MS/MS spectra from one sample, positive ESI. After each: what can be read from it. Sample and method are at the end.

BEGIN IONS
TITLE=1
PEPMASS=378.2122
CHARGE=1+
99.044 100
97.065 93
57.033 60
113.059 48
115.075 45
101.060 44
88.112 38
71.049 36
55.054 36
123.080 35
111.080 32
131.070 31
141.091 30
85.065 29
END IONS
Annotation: The ion is C17H32NO8+. Observed at 2.0 min. Energy setting: 30.
Peaks: m/z 55.054 C4H7+ | m/z 57.033 C3H5O+ | m/z 71.049 C4H7O+ | m/z 85.065 C5H9O+ | m/z 97.065 C6H9O+ | m/z 99.044 C5H7O2+ | m/z 101.060 C5H9O2+ | m/z 111.080 C7H11O+ | m/z 113.059 C6H9O2+ | m/z 115.075 C6H11O2+ | m/z 123.080 C8H11O+ | m/z 131.070 C6H11O3+ | m/z 141.091 C8H13O2+

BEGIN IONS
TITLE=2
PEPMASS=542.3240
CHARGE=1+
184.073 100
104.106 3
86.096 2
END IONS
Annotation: Level 3: LPC 20:5 | C28H48NO7P | [M+H]+. Observed at 2.0 min. Energy setting: 30.
Peaks: m/z 184.073 C5H15NO4P+

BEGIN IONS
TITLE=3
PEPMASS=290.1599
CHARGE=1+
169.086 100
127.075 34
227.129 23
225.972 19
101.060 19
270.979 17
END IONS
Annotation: The ion is C13H24NO6+. Observed at 2.0 min. Energy setting: 30.
Peaks: m/z 101.060 C5H9O2+ (loss of C8H15NO4) | m/z 127.075 C7H11O2+ (loss of C6H13NO4) | m/z 169.086 C9H13O3+ (loss of C4H11NO3)

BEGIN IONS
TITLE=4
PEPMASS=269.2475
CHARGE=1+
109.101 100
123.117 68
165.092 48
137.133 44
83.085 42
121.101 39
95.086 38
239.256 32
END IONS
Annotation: The ion is C17H33O2+. Observed at 2.0 min. Energy setting: 30.
Peaks: m/z 83.085 C6H11+ (loss of C11H22O2) | m/z 95.086 C7H11+ (loss of C10H22O2) | m/z 109.101 C8H13+ (loss of C9H20O2) | m/z 121.101 C9H13+ (loss of C8H20O2) | m/z 123.117 C9H15+ (loss of C8H18O2) | m/z 137.133 C10H17+ (loss of C7H16O2)

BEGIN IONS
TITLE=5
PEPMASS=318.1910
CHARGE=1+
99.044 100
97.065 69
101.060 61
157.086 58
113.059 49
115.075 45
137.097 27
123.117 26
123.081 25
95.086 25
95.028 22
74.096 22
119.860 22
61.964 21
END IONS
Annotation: The ion is C15H28NO6+. Observed at 2.0 min. Energy setting: 30.
Peaks: m/z 95.086 C7H11+ | m/z 97.065 C6H9O+ | m/z 99.044 C5H7O2+ | m/z 101.060 C5H9O2+ | m/z 113.059 C6H9O2+ | m/z 115.075 C6H11O2+ | m/z 123.081 C8H11O+ (loss of C7H17NO5) | m/z 123.117 C9H15+ (loss of C6H13NO6) | m/z 137.097 C9H13O+ (loss of C6H15NO5) | m/z 157.086 C8H13O3+ (loss of C7H15NO3)

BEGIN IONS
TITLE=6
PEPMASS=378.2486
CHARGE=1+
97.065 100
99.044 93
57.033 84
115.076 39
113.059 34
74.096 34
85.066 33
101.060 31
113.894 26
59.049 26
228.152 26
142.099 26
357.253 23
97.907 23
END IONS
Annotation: The ion is C18H36NO7+. Observed at 2.0 min. Energy setting: 30.
Peaks: m/z 57.033 C3H5O+ | m/z 59.049 C3H7O+ | m/z 85.066 C5H9O+ | m/z 97.065 C6H9O+ | m/z 99.044 C5H7O2+ | m/z 101.060 C5H9O2+ | m/z 113.059 C6H9O2+ | m/z 115.076 C6H11O2+

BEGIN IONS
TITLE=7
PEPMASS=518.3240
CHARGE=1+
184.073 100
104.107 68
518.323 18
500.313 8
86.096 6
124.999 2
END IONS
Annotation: LPC 18:3, C26H48NO7P, [M+H]+; lysophosphatidylcholine by its class-specific fragments. Double-bond position and branching are not determined. Observed at 2.0 min. Energy setting: 30.
Peaks: m/z 86.096 C5H12N+ | m/z 104.107 C5H14NO+ | m/z 184.073 C5H15NO4P+ | m/z 500.313 C26H47NO6P+ (loss of H2O) | m/z 518.323 C26H49NO7P+ (precursor)

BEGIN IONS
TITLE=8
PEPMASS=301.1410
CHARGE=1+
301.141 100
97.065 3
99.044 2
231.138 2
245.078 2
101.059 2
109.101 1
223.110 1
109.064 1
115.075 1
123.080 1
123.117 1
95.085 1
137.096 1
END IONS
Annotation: C16H22NaO4+; most likely C16H22O4 as [M+Na]+. No structure assigned. Observed at 2.0 min. Energy setting: 30.
Structure candidates for C16H22O4 [M+Na]+, most likely first: 30% Dibutyl phthalate, CCCCOC(=O)c1ccccc1C(=O)OCCCC | 11% Dibutyl terephthalate, CCCCOC(=O)c1ccc(C(=O)OCCCC)cc1 | 6% Diisobutyl phthalate, CC(C)COC(=O)c1ccccc1C(=O)OCC(C)C | 53% something else
Peaks: m/z 95.085 C7H11+ | m/z 97.065 C6H9O+ | m/z 99.044 C5H7O2+ | m/z 101.059 C5H9O2+ | m/z 109.064 C7H9O+ (loss of C9H13NaO3) | m/z 109.101 C8H13+ (loss of C8H9NaO4) | m/z 115.075 C6H11O2+ (loss of C10H11NaO2) | m/z 123.080 C8H11O+ (loss of C8H11NaO3) | m/z 123.117 C9H15+ (loss of C7H7NaO4) | m/z 137.096 C9H13O+ (loss of C7H9NaO3) | m/z 223.110 C16H15O+ (loss of H7NaO3) | m/z 231.138 C15H19O2+ (loss of CH3NaO2) | m/z 245.078 C12H14NaO4+ (loss of C4H8) | m/z 301.141 C16H22NaO4+ (precursor)

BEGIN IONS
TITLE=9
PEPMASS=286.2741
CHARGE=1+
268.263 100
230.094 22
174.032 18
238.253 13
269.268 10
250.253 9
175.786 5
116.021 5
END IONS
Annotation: C17H36NO2+; most likely C17H35NO2 as [M+H]+. No structure assigned. Observed at 2.0 min. Energy setting: 30.
Peaks: m/z 238.253 C16H32N+ (loss of CH4O2) | m/z 250.253 C17H32N+ (loss of 2 H2O) | m/z 268.263 C17H34NO+ (loss of H2O)

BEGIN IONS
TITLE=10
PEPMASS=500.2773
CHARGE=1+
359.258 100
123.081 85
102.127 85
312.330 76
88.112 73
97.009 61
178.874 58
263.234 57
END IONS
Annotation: Level 3: LPE 20:5 | C25H42NO7P | [M+H]+. Observed at 2.0 min. Energy setting: 30.
Peaks: m/z 88.112 C5H14N+ | m/z 102.127 C6H16N+ | m/z 123.081 C8H11O+

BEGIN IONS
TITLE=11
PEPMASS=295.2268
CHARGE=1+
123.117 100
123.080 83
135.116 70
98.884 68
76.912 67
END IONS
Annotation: The ion is C18H31O3+. Observed at 2.1 min. Energy setting: 30.
Peaks: m/z 123.080 C8H11O+ (loss of C10H20O2) | m/z 123.117 C9H15+ (loss of C9H16O3) | m/z 135.116 C10H15+ (loss of C8H16O3)

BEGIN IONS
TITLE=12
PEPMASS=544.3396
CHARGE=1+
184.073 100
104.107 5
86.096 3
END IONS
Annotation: LPC 20:4, C28H50NO7P, [M+H]+; lysophosphatidylcholine by its class-specific fragments. Observed at 2.1 min. Energy setting: 30.
Peaks: m/z 104.107 C5H14NO+ | m/z 184.073 C5H15NO4P+

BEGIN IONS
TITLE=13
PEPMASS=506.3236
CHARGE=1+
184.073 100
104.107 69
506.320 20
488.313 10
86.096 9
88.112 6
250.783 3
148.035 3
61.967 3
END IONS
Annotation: [M+H]+ of LPC 17:2, C25H48NO7P (rule-based lipid annotation). The chain is known only by its carbons and double bonds. Observed at 2.1 min. Energy setting: 30.
Peaks: m/z 86.096 C5H12N+ | m/z 88.112 C5H14N+ | m/z 104.107 C5H14NO+ | m/z 184.073 C5H15NO4P+ | m/z 488.313 C25H47NO6P+ (loss of H2O) | m/z 506.320 C25H49NO7P+ (precursor)

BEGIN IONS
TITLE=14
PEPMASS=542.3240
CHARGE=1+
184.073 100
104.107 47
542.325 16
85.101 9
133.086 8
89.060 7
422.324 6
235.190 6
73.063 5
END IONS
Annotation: lysophosphatidylcholine; LPC 20:5; C28H48NO7P; [M+H]+. Double-bond position and branching are not determined. Observed at 2.1 min. Energy setting: 30.
Peaks: m/z 85.101 C6H13+ | m/z 104.107 C5H14NO+ | m/z 184.073 C5H15NO4P+ | m/z 235.190 C12H27O4+ | m/z 542.325 C28H49NO7P+ (precursor)

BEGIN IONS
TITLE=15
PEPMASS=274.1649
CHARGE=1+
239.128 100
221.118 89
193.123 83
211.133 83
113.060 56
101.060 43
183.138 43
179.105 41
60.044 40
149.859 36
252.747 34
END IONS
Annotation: The ion is C13H24NO5+. Observed at 2.1 min. Energy setting: 30.
Peaks: m/z 101.060 C5H9O2+ (loss of C8H15NO3) | m/z 113.060 C6H9O2+ (loss of C7H15NO3) | m/z 183.138 C11H19O2+ (loss of C2H5NO3) | m/z 211.133 C12H19O3+ (loss of CH5NO2) | m/z 239.128 C13H19O4+ (loss of H2O + NH3)

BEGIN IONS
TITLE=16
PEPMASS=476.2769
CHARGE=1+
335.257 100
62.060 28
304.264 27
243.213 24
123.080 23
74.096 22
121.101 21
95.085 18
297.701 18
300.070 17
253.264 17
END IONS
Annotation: Fragments are those of a lysophosphatidylethanolamine. Mass fits LPE 18:3, C23H42NO7P, as [M+H]+. Double-bond position and branching are not determined. Observed at 2.1 min. Energy setting: 30.
Peaks: m/z 62.060 C2H8NO+ | m/z 74.096 C4H12N+ | m/z 95.085 C7H11+ | m/z 121.101 C9H13+ | m/z 123.080 C8H11O+ | m/z 335.257 C21H35O3+ (loss of C2H8NO4P)

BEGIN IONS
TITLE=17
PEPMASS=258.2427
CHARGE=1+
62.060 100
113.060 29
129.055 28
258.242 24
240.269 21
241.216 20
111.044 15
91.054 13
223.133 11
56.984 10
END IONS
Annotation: N-acylethanolamine; NAE 13:0; C15H31NO2; [M+H]+. Observed at 2.1 min. Energy setting: 30.
Peaks: m/z 62.060 C2H8NO+ (loss of C13H24O) | m/z 91.054 C7H7+ (loss of C8H25NO2) | m/z 113.060 C6H9O2+ (loss of C9H23N) | m/z 241.216 C15H29O2+ (loss of NH3) | m/z 258.242 C15H32NO2+ (precursor)

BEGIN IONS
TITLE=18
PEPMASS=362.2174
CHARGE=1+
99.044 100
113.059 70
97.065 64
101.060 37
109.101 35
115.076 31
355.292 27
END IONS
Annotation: The ion is C17H32NO7+. Observed at 2.1 min. Energy setting: 30.
Peaks: m/z 97.065 C6H9O+ | m/z 99.044 C5H7O2+ | m/z 101.060 C5H9O2+ | m/z 109.101 C8H13+ | m/z 113.059 C6H9O2+ | m/z 115.076 C6H11O2+

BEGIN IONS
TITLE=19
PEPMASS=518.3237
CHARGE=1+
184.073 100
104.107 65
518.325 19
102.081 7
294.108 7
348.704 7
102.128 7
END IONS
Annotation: [M+H]+ of LPC 18:3, C26H48NO7P (rule-based lipid annotation). The chain is known only by its carbons and double bonds. Observed at 2.1 min. Energy setting: 30.
Peaks: m/z 102.128 C6H16N+ | m/z 104.107 C5H14NO+ | m/z 184.073 C5H15NO4P+ | m/z 518.325 C26H49NO7P+ (precursor)

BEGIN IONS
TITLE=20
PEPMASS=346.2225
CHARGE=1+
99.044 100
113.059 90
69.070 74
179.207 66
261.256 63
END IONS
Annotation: The ion is C17H32NO6+. Observed at 2.1 min. Energy setting: 30.
Structure candidates for C17H28O6 [M+NH4]+, most likely first: 18% C=CC(=O)OCCCOCC(C)(C)COCCCOC(=O)C=C | 82% something else
Peaks: m/z 69.070 C5H9+ | m/z 99.044 C5H7O2+ | m/z 113.059 C6H9O2+

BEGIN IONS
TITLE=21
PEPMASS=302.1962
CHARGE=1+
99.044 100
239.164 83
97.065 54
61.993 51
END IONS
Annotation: The ion is C15H28NO5+. Observed at 2.1 min. Energy setting: 30.
Peaks: m/z 97.065 C6H9O+ | m/z 99.044 C5H7O2+ | m/z 239.164 C14H23O3+ (loss of CH5NO2)

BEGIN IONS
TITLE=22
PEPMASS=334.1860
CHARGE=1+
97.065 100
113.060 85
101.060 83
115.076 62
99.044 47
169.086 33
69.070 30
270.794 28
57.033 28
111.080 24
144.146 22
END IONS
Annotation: The ion is C15H28NO7+. Observed at 2.1 min. Energy setting: 30.
Peaks: m/z 57.033 C3H5O+ | m/z 69.070 C5H9+ | m/z 97.065 C6H9O+ | m/z 99.044 C5H7O2+ | m/z 101.060 C5H9O2+ | m/z 111.080 C7H11O+ | m/z 113.060 C6H9O2+ | m/z 115.076 C6H11O2+ | m/z 169.086 C9H13O3+ (loss of C6H15NO4)

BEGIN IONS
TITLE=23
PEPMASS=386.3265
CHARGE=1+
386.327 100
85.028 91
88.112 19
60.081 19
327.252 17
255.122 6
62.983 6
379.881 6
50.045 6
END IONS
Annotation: Lipid: CAR 15:0 (C22H43NO4, [M+H]+). Observed at 2.2 min. Energy setting: 30.
Peaks: m/z 60.081 C3H10N+ | m/z 85.028 C4H5O2+ | m/z 88.112 C5H14N+ | m/z 327.252 C19H35O4+ (loss of C3H9N) | m/z 386.327 C22H44NO4+ (precursor)

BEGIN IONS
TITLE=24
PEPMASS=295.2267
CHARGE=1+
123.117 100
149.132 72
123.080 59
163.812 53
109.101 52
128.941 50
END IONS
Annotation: The ion is C18H31O3+. Observed at 2.2 min. Energy setting: 30.
Peaks: m/z 109.101 C8H13+ (loss of C10H18O3) | m/z 123.080 C8H11O+ (loss of C10H20O2) | m/z 123.117 C9H15+ (loss of C9H16O3) | m/z 149.132 C11H17+ (loss of C7H14O3)

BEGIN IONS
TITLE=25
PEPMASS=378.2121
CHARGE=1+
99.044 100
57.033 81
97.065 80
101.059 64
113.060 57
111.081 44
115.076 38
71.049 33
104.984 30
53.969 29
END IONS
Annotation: C17H32NO8+; most likely C17H28O8 as [M+NH4]+. No structure assigned. Observed at 2.2 min. Energy setting: 30.
Structure candidates for C17H28O8 [M+NH4]+, most likely first: 29% C(OCC(COCC1CO1)(COCC1CO1)COCC1CO1)C1CO1 | 5% CCC(=O)OCC(COC(=O)CC)(COC(=O)CC)COC(=O)CC | 66% something else
Peaks: m/z 57.033 C3H5O+ | m/z 71.049 C4H7O+ | m/z 97.065 C6H9O+ | m/z 99.044 C5H7O2+ | m/z 101.059 C5H9O2+ | m/z 111.081 C7H11O+ | m/z 113.060 C6H9O2+ | m/z 115.076 C6H11O2+

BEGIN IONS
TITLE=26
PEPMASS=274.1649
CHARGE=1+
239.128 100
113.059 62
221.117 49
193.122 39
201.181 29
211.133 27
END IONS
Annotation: C13H24NO5+; most likely C13H20O5 as [M+NH4]+. No structure assigned. Observed at 2.2 min. Energy setting: 30.
Peaks: m/z 113.059 C6H9O2+ (loss of C7H15NO3) | m/z 193.122 C12H17O2+ (loss of CH7NO3) | m/z 211.133 C12H19O3+ (loss of CH5NO2) | m/z 221.117 C13H17O3+ (loss of 2 H2O + NH3) | m/z 239.128 C13H19O4+ (loss of H2O + NH3)

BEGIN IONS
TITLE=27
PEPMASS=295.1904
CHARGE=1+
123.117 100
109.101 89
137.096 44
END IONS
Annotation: The ion is C17H27O4+. Observed at 2.2 min. Energy setting: 30.
Peaks: m/z 109.101 C8H13+ (loss of C9H14O4) | m/z 123.117 C9H15+ (loss of C8H12O4) | m/z 137.096 C9H13O+ (loss of C8H14O3)

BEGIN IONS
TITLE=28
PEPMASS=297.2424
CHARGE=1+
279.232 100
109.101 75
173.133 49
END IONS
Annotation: The ion is C18H33O3+. Observed at 2.2 min. Energy setting: 30.
Peaks: m/z 109.101 C8H13+ (loss of C10H20O3) | m/z 279.232 C18H31O2+ (loss of H2O)

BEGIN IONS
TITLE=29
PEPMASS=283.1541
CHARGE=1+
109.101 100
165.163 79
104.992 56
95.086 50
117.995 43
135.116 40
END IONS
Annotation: The ion is C15H23O5+. Observed at 2.2 min. Energy setting: 30.
Peaks: m/z 95.086 C7H11+ (loss of C8H12O5) | m/z 109.101 C8H13+ (loss of C7H10O5) | m/z 135.116 C10H15+ (loss of C5H8O5) | m/z 165.163 C12H21+ (loss of C3H2O5)

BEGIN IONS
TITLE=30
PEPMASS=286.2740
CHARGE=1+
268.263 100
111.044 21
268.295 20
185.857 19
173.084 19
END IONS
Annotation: The ion is C17H36NO2+. Observed at 2.3 min. Energy setting: 30.
Peaks: m/z 268.263 C17H34NO+ (loss of H2O)

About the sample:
Source: Caenorhabditis elegans
MS platform: Thermo Orbitrap ID-X Tribrid
This injection: time: day 1 adult; genotype: wild type; medium: NGM plates with OP50, 51 mM NaCl; material: whole worms (day 1 adults); method: positive mode lipidomics, C18; sample source: C.Elegans tissue
Data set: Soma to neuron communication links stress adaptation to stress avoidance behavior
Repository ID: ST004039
